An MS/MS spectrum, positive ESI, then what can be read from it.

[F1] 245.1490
86.097 ... 63 = C5H12N+
132.101 ... 6 = C6H14NO2+
157.036 ... 5
197.091 ... 100 = C9H13N2O3+
199.179 ... 12
227.139 ... 10 = C11H19N2O3+
Result: Formula only (level 4): C11H20N2O4, [M+H]+. RT 10.1 min.

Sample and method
Mass spectrometer: TripleTOF 5600
Run type: pooled QC
Method: TripleTOF 5600+ positive, Phenyl-Hexyl nanoLC
Dataset: Untargeted Metabolomics of cell-free extracts from Aspergillus sydowii grown under low- and high-salt conditions
MassIVE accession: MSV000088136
